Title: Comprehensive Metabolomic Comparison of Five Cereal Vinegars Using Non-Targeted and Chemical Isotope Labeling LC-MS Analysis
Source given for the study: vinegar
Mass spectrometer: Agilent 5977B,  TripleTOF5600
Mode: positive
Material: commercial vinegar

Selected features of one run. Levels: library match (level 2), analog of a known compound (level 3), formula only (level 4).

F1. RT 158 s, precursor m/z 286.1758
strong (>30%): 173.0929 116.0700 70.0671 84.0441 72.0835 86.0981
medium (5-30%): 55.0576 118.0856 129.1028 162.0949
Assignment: Composition C13H24N3O4+; not identified further. Another ion of the same compound would help confirm this.
Peak formulas, by exact mass: 173.0929 C7H13N2O3+; 129.1028 C6H13N2O+; 118.0856 C5H12NO2+; 116.0700 C5H10NO2+; 84.0441 C4H6NO+

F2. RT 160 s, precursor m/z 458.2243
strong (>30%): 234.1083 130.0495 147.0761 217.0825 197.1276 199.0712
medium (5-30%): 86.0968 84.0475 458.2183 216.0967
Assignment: C19H32N5O8+; most likely C19H31N5O8 as [M+H]+. No structure assigned. Class: Polypeptides.
Peak formulas, by exact mass: 234.1083 C8H16N3O5+; 217.0825 C8H13N2O5+; 216.0967 C8H14N3O4+; 199.0712 C8H11N2O4+; 147.0761 C5H11N2O3+; 130.0495 C5H8NO3+; 86.0968 C5H12N+

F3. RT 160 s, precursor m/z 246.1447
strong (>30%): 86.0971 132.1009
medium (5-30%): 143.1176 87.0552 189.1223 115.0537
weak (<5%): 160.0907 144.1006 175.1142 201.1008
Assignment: Composition C10H20N3O4+; not identified further. Class: Carboxylic acids and derivatives.
Peak formulas, by exact mass: 189.1223 C8H17N2O3+ (C2H3NO lost); 143.1176 C7H15N2O+; 132.1009 C6H14NO2+; 115.0537 C9H7+; 87.0552 C3H7N2O+; 86.0971 C5H12N+

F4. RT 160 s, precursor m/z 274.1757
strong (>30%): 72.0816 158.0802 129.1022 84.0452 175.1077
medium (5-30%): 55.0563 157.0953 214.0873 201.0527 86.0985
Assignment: C12H24N3O4+; most likely C12H23N3O4 as [M+H]+. No structure assigned. Class: Carboxylic acids and derivatives.
Peak formulas, by exact mass: 175.1077 C7H15N2O3+ (C5H9NO lost); 158.0802 C7H12NO3+; 129.1022 C6H13N2O+; 84.0452 C4H6NO+; 72.0816 C4H10N+

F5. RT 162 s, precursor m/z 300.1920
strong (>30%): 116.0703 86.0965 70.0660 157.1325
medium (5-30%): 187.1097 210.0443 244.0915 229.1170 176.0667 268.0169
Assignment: C14H26N3O4+; most likely C14H25N3O4 as [M+H]+. No structure assigned. Class: Carboxylic acids and derivatives.
Peak formulas, by exact mass: 229.1170 C10H17N2O4+ (C4H9N lost); 187.1097 C11H13N3+•; 176.0667 C5H10N3O4+; 116.0703 C5H10NO2+; 86.0965 C5H12N+; 70.0660 C4H8N+
Ranked candidates for C14H25N3O4 [M+H]+: Ala-Ile-Pro, CCC(C)C(NC(=O)C(C)N)C(=O)N1CCCC1C(=O)O (0.11); Ala-Leu-Pro, CC(C)CC(NC(=O)C(C)N)C(=O)N1CCCC1C(=O)O (0.09); something else (0.80)

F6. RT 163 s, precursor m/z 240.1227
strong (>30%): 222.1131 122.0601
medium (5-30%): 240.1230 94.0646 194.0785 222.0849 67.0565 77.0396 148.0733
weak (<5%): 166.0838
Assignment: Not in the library, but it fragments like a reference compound (CCOC(=O)C1=C(C)N=C(C)C(C(=O)OCC)C1C) offset by -28.0313 = -C2H4. Formula C12H17NO4, [M+H]+. The link is tentative.
Peak formulas, by exact mass: 240.1230 C12H18NO4+ precursor; 222.1131 C12H16NO3+ (H2O lost); 122.0601 C7H8NO+; 94.0646 C6H8N+

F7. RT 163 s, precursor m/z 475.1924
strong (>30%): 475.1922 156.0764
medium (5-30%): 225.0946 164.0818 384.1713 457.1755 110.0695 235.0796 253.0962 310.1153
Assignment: C21H27N6O7+; most likely C21H26N6O7 as [M+H]+. No structure assigned. Class: Polypeptides.
Peak formulas, by exact mass: 475.1922 C21H27N6O7+ precursor; 310.1153 C12H16N5O5+; 164.0818 C8H10N3O+; 156.0764 C6H10N3O2+
Ranked candidates for C21H26N6O7 [M+H]+: NC(CC(=O)NC(Cc1cnc[nH]1)C(=O)NCC(=O)NC(Cc1ccccc1)C(=O)O)C(=O)O (in silico) (0.05); NC(CC(=O)NC(Cc1cnc[nH]1)C(=O)O)C(=O)NCC(=O)NC(Cc1ccccc1)C(=O)O (in silico) (0.04); NC(CC(=O)O)C(=O)NC(Cc1cnc[nH]1)C(=O)NCC(=O)NC(Cc1ccccc1)C(=O)O (in silico) (0.03); something else (0.88)

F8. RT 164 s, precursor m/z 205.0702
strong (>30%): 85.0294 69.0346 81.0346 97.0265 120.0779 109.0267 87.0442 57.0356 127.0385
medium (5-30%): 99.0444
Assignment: Composition C8H13O6+; not identified further.
Peak formulas, by exact mass: 127.0385 C6H7O3+ (C2H6O3 lost); 99.0444 C5H7O2+; 87.0442 C4H7O2+; 85.0294 C4H5O2+; 81.0346 C5H5O+; 69.0346 C4H5O+

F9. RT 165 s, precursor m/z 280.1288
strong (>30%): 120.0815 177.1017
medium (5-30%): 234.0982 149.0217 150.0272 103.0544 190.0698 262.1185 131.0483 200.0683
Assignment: C13H18N3O4+; most likely C13H17N3O4 as [M+H]+. No structure assigned.
Peak formulas, by exact mass: 262.1185 C13H16N3O3+ (H2O lost); 200.0683 C7H10N3O4+ (C6H8 lost); 177.1017 C10H13N2O+; 120.0815 C8H10N+; 103.0544 C8H7+
Ranked candidates for C13H17N3O4 [M+H]+: Gly-Phe-Gly, NCC(=O)NC(Cc1ccccc1)C(=O)NCC(=O)O (0.26); something else (0.74)

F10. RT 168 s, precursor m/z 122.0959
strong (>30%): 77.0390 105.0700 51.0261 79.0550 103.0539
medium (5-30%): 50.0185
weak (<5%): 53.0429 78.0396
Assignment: Composition C8H12N+; not identified further.
Peak formulas, by exact mass: 105.0700 C8H9+ (NH3 lost); 79.0550 C6H7+ (C2H5N lost); 77.0390 C6H5+ (C2H7N lost)

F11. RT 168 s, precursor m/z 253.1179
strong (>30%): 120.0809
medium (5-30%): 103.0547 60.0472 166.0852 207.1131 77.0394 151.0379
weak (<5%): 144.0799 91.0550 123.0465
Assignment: [M+H]+ of C12H16N2O4: Ser-phe, NC(CO)C(=O)NC(Cc1ccccc1)C(=O)O, or an isomer much like it. Class: Carboxylic acids and derivatives.
Peak formulas, by exact mass: 207.1131 C11H15N2O2+ (CH2O2 lost); 144.0799 C10H10N+; 120.0809 C8H10N+; 103.0547 C8H7+; 91.0550 C7H7+; 77.0394 C6H5+
Ranked candidates for C12H16N2O4 [M+H]+: Ser-phe, NC(CO)C(=O)NC(Cc1ccccc1)C(=O)O (0.94); something else (0.06)

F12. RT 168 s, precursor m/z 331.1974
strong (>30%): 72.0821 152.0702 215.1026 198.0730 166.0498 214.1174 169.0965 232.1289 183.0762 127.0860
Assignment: C14H27N4O5+; most likely C14H26N4O5 as [M+H]+. No structure assigned.
Peak formulas, by exact mass: 232.1289 C9H18N3O4+ (C5H9NO lost); 215.1026 C9H15N2O4+; 214.1174 C9H16N3O3+; 183.0762 C8H11N2O3+; 169.0965 C8H13N2O2+; 166.0498 C8H8NO3+; 152.0702 C8H10NO2+; 127.0860 C6H11N2O+; 72.0821 C4H10N+
Ranked candidates for C14H26N4O5 [M+H]+: Val-Asn-Val, CC(C)C(N)C(=O)NC(CC(N)=O)C(=O)NC(C(=O)O)C(C)C (0.34); something else (0.66)

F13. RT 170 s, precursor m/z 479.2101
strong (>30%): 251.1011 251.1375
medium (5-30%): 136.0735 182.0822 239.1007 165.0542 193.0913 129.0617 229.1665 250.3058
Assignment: Composition C20H32N4NaO8+; not identified further. Another ion of the same compound would help confirm this.
Peak formulas, by exact mass: 182.0822 C9H12NO3+; 165.0542 C9H9O3+; 136.0735 C6H11NNaO+

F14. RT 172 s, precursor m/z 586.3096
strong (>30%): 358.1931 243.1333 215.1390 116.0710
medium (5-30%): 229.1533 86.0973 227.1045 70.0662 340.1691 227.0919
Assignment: C26H44N5O10+; most likely C26H43N5O10 as [M+H]+. No structure assigned.
Peak formulas, by exact mass: 358.1931 C11H28N5O8+; 243.1333 C11H19N2O4+; 227.1045 C10H15N2O4+; 215.1390 C10H19N2O3+; 116.0710 C5H10NO2+; 86.0973 C5H12N+; 70.0662 C4H8N+

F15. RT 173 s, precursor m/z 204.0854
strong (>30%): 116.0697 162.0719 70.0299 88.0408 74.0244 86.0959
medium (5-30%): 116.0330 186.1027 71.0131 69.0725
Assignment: C8H14NO5+; most likely C8H13NO5 as [M+H]+. No structure assigned. Class: Carboxylic acids and derivatives.
Peak formulas, by exact mass: 116.0697 C5H10NO2+ (C3H4O3 lost); 86.0959 C5H12N+; 74.0244 C2H4NO2+; 71.0131 C3H3O2+; 70.0299 C3H4NO+
Ranked candidates for C8H13NO5 [M+H]+: 2-acetamido-4-ethoxy-4-oxobutanoic acid, CCOC(=O)CC(NC(C)=O)C(=O)O (in silico) (0.09); 2-(butanoylamino)butanedioic acid, CCCC(=O)NC(CC(=O)O)C(=O)O (0.07); something else (0.84)

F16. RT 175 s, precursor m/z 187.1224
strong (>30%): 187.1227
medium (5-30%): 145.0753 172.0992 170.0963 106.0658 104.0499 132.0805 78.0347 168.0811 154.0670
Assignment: Best ion formula, uncertain: C12H15N2+.
Peak formulas, by exact mass: 187.1227 C12H15N2+ precursor; 172.0992 C11H12N2+•; 170.0963 C12H12N+ (NH3 lost); 145.0753 C9H9N2+ (C3H6 lost); 132.0805 C9H10N+ (C3H5N lost); 106.0658 C7H8N+ (C5H7N lost); 104.0499 C7H6N+ (C5H9N lost); 78.0347 C5H4N+

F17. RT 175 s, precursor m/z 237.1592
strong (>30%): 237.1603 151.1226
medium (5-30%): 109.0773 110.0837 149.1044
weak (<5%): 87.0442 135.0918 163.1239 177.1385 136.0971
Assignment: Composition C13H21N2O2+; not identified further.
Peak formulas, by exact mass: 237.1603 C13H21N2O2+ precursor; 151.1226 C9H15N2+ (C4H6O2 lost); 109.0773 C6H9N2+; 87.0442 C4H7O2+

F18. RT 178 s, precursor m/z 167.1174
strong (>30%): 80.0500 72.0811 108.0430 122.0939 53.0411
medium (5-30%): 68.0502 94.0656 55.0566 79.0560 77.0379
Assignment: C9H15N2O+; most likely C9H14N2O as [M+H]+. No structure assigned.
Peak formulas, by exact mass: 94.0656 C6H8N+ (C3H7NO lost); 80.0500 C5H6N+ (C4H9NO lost); 77.0379 C6H5+ (C3H10N2O lost); 72.0811 C4H10N+ (C5H5NO lost); 68.0502 C4H6N+ (C5H9NO lost)

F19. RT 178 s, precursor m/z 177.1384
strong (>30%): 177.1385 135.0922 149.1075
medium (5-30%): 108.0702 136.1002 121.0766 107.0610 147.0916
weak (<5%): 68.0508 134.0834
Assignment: C11H17N2+; most likely C11H16N2 as [M+H]+. No structure assigned.
Peak formulas, by exact mass: 177.1385 C11H17N2+ precursor; 149.1075 C9H13N2+ (C2H4 lost); 147.0916 C9H11N2+ (C2H6 lost); 136.1002 C8H12N2+•; 135.0922 C8H11N2+ (C3H6 lost); 121.0766 C7H9N2+ (C4H8 lost); 107.0610 C6H7N2+ (C5H10 lost)
Ranked candidates for C11H16N2 [M+H]+: 1,2,3,4,6,7,8,9-octahydropyrido[1,2-a]benzimidazole, C1CCc2c(nc3n2CCCC3)C1 (0.19); something else (0.81)

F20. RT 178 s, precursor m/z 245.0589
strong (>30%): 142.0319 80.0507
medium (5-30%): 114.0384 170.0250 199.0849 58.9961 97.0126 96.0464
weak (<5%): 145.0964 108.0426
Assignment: C9H13N2O4S+; most likely C9H12N2O4S as [M+H]+. No structure assigned. Class: Carboxylic acids and derivatives.
Peak formulas, by exact mass: 145.0964 C6H13N2O2+ (C3O2S lost); 142.0319 C6H8NOS+; 114.0384 C5H8NS+; 80.0507 C5H6N+; 58.9961 C2H3S+
Ranked candidates for C9H12N2O4S [M+H]+: O=C(O)CNC(=O)C1CSC2CCC(=O)N21 (in silico) (0.10); O=C(O)CNC(=O)C12CCC(=O)N1CCS2 (in silico) (0.05); something else (0.85)

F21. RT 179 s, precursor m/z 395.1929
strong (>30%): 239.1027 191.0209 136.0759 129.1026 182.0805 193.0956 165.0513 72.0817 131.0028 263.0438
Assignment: C18H27N4O6+; most likely C18H26N4O6 as [M+H]+. No structure assigned. Class: Polypeptides.
Peak formulas, by exact mass: 263.0438 C12H9NO6+•; 239.1027 C11H15N2O4+; 182.0805 C9H12NO3+; 165.0513 C4H9N2O5+; 136.0759 C8H10NO+; 129.1026 C6H13N2O+; 72.0817 C4H10N+
Ranked candidates for C18H26N4O6 [M+H]+: CC(C)C(NC(=O)CN)C(=O)NCC(=O)NC(Cc1ccc(O)cc1)C(=O)O (in silico) (0.14); something else (0.86)

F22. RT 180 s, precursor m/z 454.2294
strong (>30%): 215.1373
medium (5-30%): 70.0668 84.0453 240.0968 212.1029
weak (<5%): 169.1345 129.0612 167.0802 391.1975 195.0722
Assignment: C20H32N5O7+; most likely C20H31N5O7 as [M+H]+. No structure assigned. Class: Polypeptides.
Peak formulas, by exact mass: 240.0968 C10H14N3O4+; 212.1029 C9H14N3O3+; 169.1345 C9H17N2O+; 84.0453 C4H6NO+
Ranked candidates for C20H31N5O7 [M+H]+: CC(C)C(NC(=O)C1CCCN1C(=O)C(CCC(N)=O)NC(=O)C1CCC(=O)N1)C(=O)O (in silico) (0.14); something else (0.86)

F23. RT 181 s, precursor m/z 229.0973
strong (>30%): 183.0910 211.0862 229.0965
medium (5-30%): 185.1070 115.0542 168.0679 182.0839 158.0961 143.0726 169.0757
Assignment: C13H13N2O2+; most likely C13H12N2O2 as [M+H]+. No structure assigned.
Peak formulas, by exact mass: 229.0965 C13H13N2O2+ precursor; 211.0862 C13H11N2O+ (H2O lost); 185.1070 C12H13N2+ (CO2 lost); 183.0910 C12H11N2+ (CH2O2 lost); 182.0839 C12H10N2+•; 169.0757 C11H9N2+ (C2H4O2 lost); 168.0679 C11H8N2+•; 158.0961 C11H12N+ (C2HNO2 lost); 115.0542 C9H7+

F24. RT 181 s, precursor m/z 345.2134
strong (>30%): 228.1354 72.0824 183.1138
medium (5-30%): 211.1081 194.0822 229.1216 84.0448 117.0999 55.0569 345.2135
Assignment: C15H29N4O5+; most likely C15H28N4O5 as [M+H]+. No structure assigned.
Peak formulas, by exact mass: 345.2135 C15H29N4O5+ precursor; 229.1216 C13H15N3O+•; 228.1354 C10H18N3O3+; 211.1081 C10H15N2O3+; 183.1138 C9H15N2O2+; 84.0448 C4H6NO+
Ranked candidates for C15H28N4O5 [M+H]+: Val-Gln-Val, CC(C)C(N)C(=O)NC(CCC(N)=O)C(=O)NC(C(=O)O)C(C)C (0.46); something else (0.54)

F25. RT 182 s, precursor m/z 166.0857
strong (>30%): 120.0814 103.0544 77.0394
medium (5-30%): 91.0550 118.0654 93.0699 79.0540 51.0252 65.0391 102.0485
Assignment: Composition C9H12NO2+; not identified further.
Peak formulas, by exact mass: 120.0814 C8H10N+ (CH2O2 lost); 118.0654 C8H8N+ (CH4O2 lost); 103.0544 C8H7+ (CH5NO2 lost); 93.0699 C7H9+ (C2H3NO2 lost); 91.0550 C7H7+ (C2H5NO2 lost); 79.0540 C6H7+ (C3H5NO2 lost); 77.0394 C6H5+ (C3H7NO2 lost); 65.0391 C5H5+

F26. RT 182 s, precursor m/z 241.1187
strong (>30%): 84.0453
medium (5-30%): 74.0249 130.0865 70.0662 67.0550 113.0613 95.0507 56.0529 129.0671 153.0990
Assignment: Composition C11H17N2O4+; not identified further. Class: Carboxylic acids and derivatives.
Peak formulas, by exact mass: 130.0865 C6H12NO2+; 129.0671 C5H9N2O2+; 84.0453 C4H6NO+; 74.0249 C2H4NO2+; 70.0662 C4H8N+; 67.0550 C5H7+

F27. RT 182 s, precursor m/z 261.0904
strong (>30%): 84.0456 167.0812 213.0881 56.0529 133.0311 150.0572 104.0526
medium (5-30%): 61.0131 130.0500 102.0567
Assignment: Level 3: C10H16N2O4S | [M+H]+ | PyroGlu-Met or isomer | CSCCC(NC(=O)C1CCC(=O)N1)C(=O)O. Compound class: Organic acids and derivatives > Carboxylic acids and derivatives.
Peak formulas, by exact mass: 213.0881 C9H13N2O4+ (CH4S lost); 167.0812 C8H11N2O2+ (C2H6O2S lost); 133.0311 C5H9O2S+; 130.0500 C5H8NO3+; 104.0526 C4H10NS+; 84.0456 C4H6NO+

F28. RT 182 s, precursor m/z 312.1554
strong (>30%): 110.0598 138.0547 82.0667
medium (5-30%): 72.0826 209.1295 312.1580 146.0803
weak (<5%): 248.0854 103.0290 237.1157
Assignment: Composition C14H22N3O5+; not identified further. Another ion of the same compound would help confirm this.
Peak formulas, by exact mass: 312.1580 C14H22N3O5+ precursor; 209.1295 C11H17N2O2+; 146.0803 C6H12NO3+; 138.0547 C7H8NO2+; 110.0598 C6H8NO+

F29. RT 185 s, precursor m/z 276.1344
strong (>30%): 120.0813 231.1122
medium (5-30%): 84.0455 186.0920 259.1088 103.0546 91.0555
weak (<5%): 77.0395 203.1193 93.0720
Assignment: Composition C14H18N3O3+; not identified further. Class: Carboxylic acids and derivatives.
Peak formulas, by exact mass: 259.1088 C14H15N2O3+ (NH3 lost); 231.1122 C13H15N2O2+ (CH3NO lost); 186.0920 C12H12NO+ (C2H6N2O2 lost); 120.0813 C8H10N+; 103.0546 C8H7+; 91.0555 C7H7+; 84.0455 C4H6NO+; 77.0395 C6H5+
Ranked candidates for C14H17N3O3 [M+H]+: Cyclo(S-Phe-S-Gln), NC(=O)CCC1NC(=O)C(Cc2ccccc2)NC1=O (0.30); something else (0.70)

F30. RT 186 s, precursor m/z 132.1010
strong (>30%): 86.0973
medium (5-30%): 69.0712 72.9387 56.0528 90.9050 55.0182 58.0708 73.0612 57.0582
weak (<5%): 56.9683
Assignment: C6H14NO2+; most likely C6H13NO2 as [M+H]+. No structure assigned. Class: Carboxylic acids and derivatives.
Peak formulas, by exact mass: 86.0973 C5H12N+ (CH2O2 lost); 55.0182 C3H3O+ (C3H11NO lost)
Ranked candidates for C6H13NO2 [M+H]+: Isoleucine, CCC(C)C(N)C(=O)O (0.16); Leucine, CC(C)CC(N)C(=O)O (0.07); something else (0.77)
